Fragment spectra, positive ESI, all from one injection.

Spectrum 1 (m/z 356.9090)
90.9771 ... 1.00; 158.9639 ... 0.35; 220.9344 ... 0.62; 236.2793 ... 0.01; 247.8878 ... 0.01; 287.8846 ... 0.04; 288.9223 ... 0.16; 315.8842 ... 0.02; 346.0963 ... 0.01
No annotation. Eluted at 48 s.

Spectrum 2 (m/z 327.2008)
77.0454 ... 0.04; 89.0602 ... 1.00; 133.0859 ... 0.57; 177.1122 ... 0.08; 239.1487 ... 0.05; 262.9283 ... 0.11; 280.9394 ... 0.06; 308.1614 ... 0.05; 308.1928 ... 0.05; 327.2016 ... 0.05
heptaethylene glycol, OCCOCCOCCOCCOCCOCCOCCO; C14H30O8, [M+H]+. No standard was run. Likely class: Organooxygen compounds. (p = 0.94). Eluted at 194 s.
Candidates for C14H30O8 [M+H]+, with the chance of each: heptaethylene glycol, OCCOCCOCCOCCOCCOCCOCCO, p=0.94; not listed, p=0.06
Peaks: 327.2016 = precursor; 239.1487 = C10H23O6+ (piece *OCCOCCOCCOCCOCCO); 177.1122 = C8H17O4+ (piece *CCOCCOCCOCCO); 133.0859 = C6H13O3+ (piece *CCOCCOCCO); 89.0602 = C4H9O2+ (piece *CCOCCO)

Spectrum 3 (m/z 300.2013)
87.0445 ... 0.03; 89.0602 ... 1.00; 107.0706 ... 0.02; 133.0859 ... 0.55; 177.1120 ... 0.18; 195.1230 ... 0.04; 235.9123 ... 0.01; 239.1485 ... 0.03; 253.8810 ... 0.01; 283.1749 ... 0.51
Hexaethylene glycol, OCCOCCOCCOCCOCCOCCO; C12H26O7, [M+NH4]+. No standard was run. Likely class: Organooxygen compounds. (p = 0.95). Eluted at 171 s.
Candidates for C12H26O7 [M+NH4]+, with the chance of each: Hexaethylene glycol, OCCOCCOCCOCCOCCOCCO, p=0.95; not listed, p=0.05
Peaks: 283.1749 = C12H27O7+; 133.0859 = C6H13O3+ (piece *CCOCCOCCO); 89.0602 = C4H9O2+ (piece *CCOCCO)

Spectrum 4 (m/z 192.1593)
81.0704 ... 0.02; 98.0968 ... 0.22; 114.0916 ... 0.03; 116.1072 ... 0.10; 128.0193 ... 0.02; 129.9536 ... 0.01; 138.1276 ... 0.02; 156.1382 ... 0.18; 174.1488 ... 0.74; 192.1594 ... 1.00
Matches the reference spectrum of Triisopropanolamine. Formula C9H21NO3, ion [M+H]+, structure CC(O)CN(CC(C)O)CC(C)O. Eluted at 50 s.
Peaks: 192.1594 = precursor; 174.1488 = C9H20NO2+; 156.1382 = C9H18NO+; 138.1276 = C9H16N+; 116.1072 = C6H14NO+; 114.0916 = C6H12NO+; 98.0968 = C6H12N+; 81.0704 = C6H9+

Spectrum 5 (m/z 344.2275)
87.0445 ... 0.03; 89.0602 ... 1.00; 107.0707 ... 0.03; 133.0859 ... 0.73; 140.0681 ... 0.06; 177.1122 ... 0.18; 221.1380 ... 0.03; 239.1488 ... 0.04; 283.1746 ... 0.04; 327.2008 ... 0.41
heptaethylene glycol, OCCOCCOCCOCCOCCOCCOCCO; C14H30O8, [M+NH4]+. No standard was run. Likely class: Organooxygen compounds. (p = 0.96). Eluted at 197 s.
Candidates for C14H30O8 [M+NH4]+, with the chance of each: heptaethylene glycol, OCCOCCOCCOCCOCCOCCOCCO, p=0.96; not listed, p=0.04
Peaks: 239.1488 = C10H23O6+ (piece *OCCOCCOCCOCCOCCO); 177.1122 = C8H17O4+ (piece *CCOCCOCCOCCO); 133.0859 = C6H13O3+ (piece *CCOCCOCCO); 89.0602 = C4H9O2+ (piece *CCOCCO)

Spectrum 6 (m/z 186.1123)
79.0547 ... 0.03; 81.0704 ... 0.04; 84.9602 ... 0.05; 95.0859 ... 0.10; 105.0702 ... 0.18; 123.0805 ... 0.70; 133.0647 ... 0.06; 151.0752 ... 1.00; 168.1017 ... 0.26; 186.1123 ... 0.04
The ion is C9H16NO3+. (p = 1.00). Eluted at 158 s.
Peaks: 186.1123 = precursor; 168.1017 = C9H14NO2+; 151.0752 = C9H11O2+; 133.0647 = C9H9O+; 123.0805 = C8H11O+; 105.0702 = C8H9+; 95.0859 = C7H11+

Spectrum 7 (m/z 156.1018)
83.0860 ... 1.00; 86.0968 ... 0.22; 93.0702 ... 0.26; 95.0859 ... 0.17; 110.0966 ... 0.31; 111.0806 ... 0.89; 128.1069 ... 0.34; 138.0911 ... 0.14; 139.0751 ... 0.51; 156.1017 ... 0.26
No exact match. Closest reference: Norepinephrine, NCC(O)c1ccc(O)c(O)c1 ([M+H-H2O]+ 152.0706), shifted by +4.0313 (+H4). That gives C8H14NO2+. The formula is firmer than the structure. Eluted at 183 s.
Peaks: 156.1017 = precursor; 139.0751 = C8H11O2+; 138.0911 = C8H12NO+; 128.1069 = C7H14NO+; 111.0806 = C7H11O+; 110.0966 = C7H12N+; 95.0859 = C7H11+; 93.0702 = C7H9+; 83.0860 = C6H11+

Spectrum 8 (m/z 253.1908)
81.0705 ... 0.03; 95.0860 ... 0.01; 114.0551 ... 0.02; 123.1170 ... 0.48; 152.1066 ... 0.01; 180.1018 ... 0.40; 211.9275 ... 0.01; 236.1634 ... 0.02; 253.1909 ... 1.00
Ion C14H25N2O2+, likely [M+H]+ of C14H24N2O2; structure open. (p = 0.93). Eluted at 164 s.
Candidates for C14H24N2O2 [M+H]+, with the chance of each: CC1CC(=O)N(C2CC(C)(C)NC(C)(C)C2)C1=O, p=0.34; 1-(2,2,6,6-tetramethylpiperidin-4-yl)piperidine-2,6-dione, CC1(C)CC(N2C(=O)CCCC2=O)CC(C)(C)N1, p=0.15; not listed, p=0.51
Peaks: 253.1909 = precursor; 180.1018 = C10H14NO2+; 123.1170 = C9H15+; 81.0705 = C6H9+

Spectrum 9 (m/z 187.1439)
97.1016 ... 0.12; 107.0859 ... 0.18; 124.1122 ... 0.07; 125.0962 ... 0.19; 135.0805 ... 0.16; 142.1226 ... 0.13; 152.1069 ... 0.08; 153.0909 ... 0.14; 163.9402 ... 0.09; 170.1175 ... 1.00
The ion is C9H19N2O2+. (p = 1.00). Eluted at 170 s.
Candidates for C9H18N2O2 [M+H]+, with the chance of each: nonanediamide, NC(=O)CCCCCCCC(N)=O, p=0.37; not listed, p=0.63
Peaks: 170.1175 = C9H16NO2+; 152.1069 = C9H14NO+; 142.1226 = C8H16NO+; 125.0962 = C8H13O+; 124.1122 = C8H14N+; 107.0859 = C8H11+; 97.1016 = C7H13+

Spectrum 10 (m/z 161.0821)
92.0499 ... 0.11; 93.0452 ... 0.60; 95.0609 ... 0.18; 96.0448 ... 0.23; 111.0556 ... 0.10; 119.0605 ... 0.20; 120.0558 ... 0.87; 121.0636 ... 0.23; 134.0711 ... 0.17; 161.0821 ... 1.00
The ion is C8H9N4+. (p = 1.00). Eluted at 20 s.
Peaks: 161.0821 = precursor; 134.0711 = C7H8N3+; 121.0636 = C6H7N3+•; 120.0558 = C6H6N3+; 119.0605 = C7H7N2+; 95.0609 = C5H7N2+; 93.0452 = C5H5N2+; 92.0499 = C6H6N+

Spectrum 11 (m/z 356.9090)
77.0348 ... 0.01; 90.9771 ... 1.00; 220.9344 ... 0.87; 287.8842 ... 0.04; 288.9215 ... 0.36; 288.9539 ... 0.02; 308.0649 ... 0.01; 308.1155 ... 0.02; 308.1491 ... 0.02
Not annotated. Eluted at 216 s.

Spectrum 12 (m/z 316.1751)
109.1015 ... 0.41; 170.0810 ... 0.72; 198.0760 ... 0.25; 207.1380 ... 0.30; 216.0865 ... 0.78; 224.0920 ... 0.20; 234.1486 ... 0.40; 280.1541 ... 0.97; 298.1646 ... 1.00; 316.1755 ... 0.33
Ion C15H26NO6+, likely [M+H]+ of C15H25NO6; structure open. (p = 0.94). Eluted at 106 s.
Peaks: 316.1755 = precursor; 298.1646 = C15H24NO5+; 280.1541 = C15H22NO4+; 234.1486 = C14H20NO2+; 216.0865 = C9H14NO5+; 207.1380 = C13H19O2+; 198.0760 = C9H12NO4+; 170.0810 = C8H12NO3+; 109.1015 = C8H13+

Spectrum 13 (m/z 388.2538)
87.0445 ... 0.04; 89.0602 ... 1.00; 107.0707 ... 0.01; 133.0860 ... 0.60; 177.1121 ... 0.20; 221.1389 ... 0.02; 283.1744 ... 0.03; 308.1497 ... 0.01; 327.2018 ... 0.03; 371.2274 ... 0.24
Octaethylene glycol, OCCOCCOCCOCCOCCOCCOCCOCCO; C16H34O9, [M+NH4]+. No standard was run. Likely class: Organooxygen compounds. (p = 0.91). Eluted at 208 s.
Candidates for C16H34O9 [M+NH4]+, with the chance of each: Octaethylene glycol, OCCOCCOCCOCCOCCOCCOCCOCCO, p=0.91; not listed, p=0.09
Peaks: 371.2274 = C16H35O9+; 177.1121 = C8H17O4+ (piece *CCOCCOCCOCCO); 133.0860 = C6H13O3+ (piece *CCOCCOCCO); 89.0602 = C4H9O2+ (piece *CCOCCO); 87.0445 = C4H7O2+

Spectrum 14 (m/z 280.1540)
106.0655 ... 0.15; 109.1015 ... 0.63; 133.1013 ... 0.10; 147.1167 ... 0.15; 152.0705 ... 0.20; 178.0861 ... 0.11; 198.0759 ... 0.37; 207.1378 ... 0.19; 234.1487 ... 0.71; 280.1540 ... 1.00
Level 3: related to the [M+H]+ ion of Dainic Acid A, CC(C)=CCC=C(C)C1CNC(C(=O)O)C1CC(=O)O, with -H2 (-2.0157 Da). Likely C15H21NO4, observed as [M+H]+. The formula is firmer than the structure. Eluted at 144 s.
Peaks: 280.1540 = precursor; 234.1487 = C14H20NO2+; 207.1378 = C13H19O2+; 198.0759 = C9H12NO4+; 178.0861 = C10H12NO2+; 152.0705 = C8H10NO2+; 147.1167 = C11H15+; 133.1013 = C10H13+; 109.1015 = C8H13+; 106.0655 = C7H8N+

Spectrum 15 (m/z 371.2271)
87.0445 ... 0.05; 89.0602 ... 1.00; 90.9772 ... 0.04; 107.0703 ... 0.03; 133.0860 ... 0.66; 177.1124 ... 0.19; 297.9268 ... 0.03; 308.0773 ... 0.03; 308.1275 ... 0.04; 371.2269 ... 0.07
The ion is C16H35O9+. Likely class: Organooxygen compounds. (p = 0.99) May be an in-source fragment of scan 13. Eluted at 212 s.
Peaks: 371.2269 = precursor; 177.1124 = C8H17O4+; 133.0860 = C6H13O3+; 89.0602 = C4H9O2+; 87.0445 = C4H7O2+

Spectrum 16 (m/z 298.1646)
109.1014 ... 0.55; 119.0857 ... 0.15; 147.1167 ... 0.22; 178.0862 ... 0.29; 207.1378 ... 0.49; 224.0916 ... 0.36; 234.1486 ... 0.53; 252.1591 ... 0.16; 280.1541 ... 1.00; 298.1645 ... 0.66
Ion C15H24NO5+, likely [M+H]+ of C15H23NO5; structure open. (p = 0.96). Eluted at 153 s.
Peaks: 298.1645 = precursor; 280.1541 = C15H22NO4+; 252.1591 = C14H22NO3+; 234.1486 = C14H20NO2+; 224.0916 = C11H14NO4+; 207.1378 = C13H19O2+; 178.0862 = C10H12NO2+; 147.1167 = C11H15+; 119.0857 = C9H11+; 109.1014 = C8H13+

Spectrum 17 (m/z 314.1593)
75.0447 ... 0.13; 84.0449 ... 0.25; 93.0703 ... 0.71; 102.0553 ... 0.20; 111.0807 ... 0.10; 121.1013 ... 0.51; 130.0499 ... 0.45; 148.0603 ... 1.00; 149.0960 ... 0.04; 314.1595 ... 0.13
Level 2: C15H23NO6 | [M+H]+ | CC(=CCNC(CCC(=O)O)C(=O)O)CCC=C(C)C(=O)O No standard was run, so an isomer is possible. Eluted at 218 s.
Peaks: 314.1595 = precursor; 149.0960 = C10H13O+; 148.0603 = C5H10NO4+ (piece *NC(CCC(=O)O)C(=O)O); 130.0499 = C5H8NO3+; 121.1013 = C9H13+; 111.0807 = C7H11O+; 102.0553 = C4H8NO2+; 93.0703 = C7H9+; 84.0449 = C4H6NO+; 75.0447 = C3H7O2+

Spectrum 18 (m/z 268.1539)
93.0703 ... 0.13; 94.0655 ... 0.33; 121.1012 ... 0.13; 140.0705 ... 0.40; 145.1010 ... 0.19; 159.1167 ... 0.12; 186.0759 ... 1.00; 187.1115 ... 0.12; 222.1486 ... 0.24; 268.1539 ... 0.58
The ion is C14H22NO4+. (p = 0.97). Eluted at 182 s.
Peaks: 268.1539 = precursor; 222.1486 = C13H20NO2+; 187.1115 = C13H15O+; 186.0759 = C8H12NO4+; 159.1167 = C12H15+; 145.1010 = C11H13+; 140.0705 = C7H10NO2+; 121.1012 = C9H13+; 94.0655 = C6H8N+; 93.0703 = C7H9+

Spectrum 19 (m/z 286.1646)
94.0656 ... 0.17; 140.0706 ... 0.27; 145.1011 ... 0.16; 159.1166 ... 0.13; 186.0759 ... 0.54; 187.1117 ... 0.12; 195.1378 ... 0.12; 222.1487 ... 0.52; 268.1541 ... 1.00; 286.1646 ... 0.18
Ion C14H24NO5+, likely [M+H]+ of C14H23NO5; structure open. (p = 0.87). Eluted at 176 s.
Peaks: 286.1646 = precursor; 268.1541 = C14H22NO4+; 222.1487 = C13H20NO2+; 195.1378 = C12H19O2+; 187.1117 = C13H15O+; 186.0759 = C8H12NO4+; 159.1166 = C12H15+; 145.1011 = C11H13+; 140.0706 = C7H10NO2+; 94.0656 = C6H8N+

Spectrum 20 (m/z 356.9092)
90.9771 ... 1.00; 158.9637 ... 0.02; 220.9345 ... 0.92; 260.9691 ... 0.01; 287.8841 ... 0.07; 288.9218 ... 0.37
Unassigned. Eluted at 54 s.

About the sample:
MS platform: Q Exactive
Sample: method: Q Exactive, positive mode, top5 DDA; run type: standard
Title: Pseudonitzschia Cell Extracts 191228
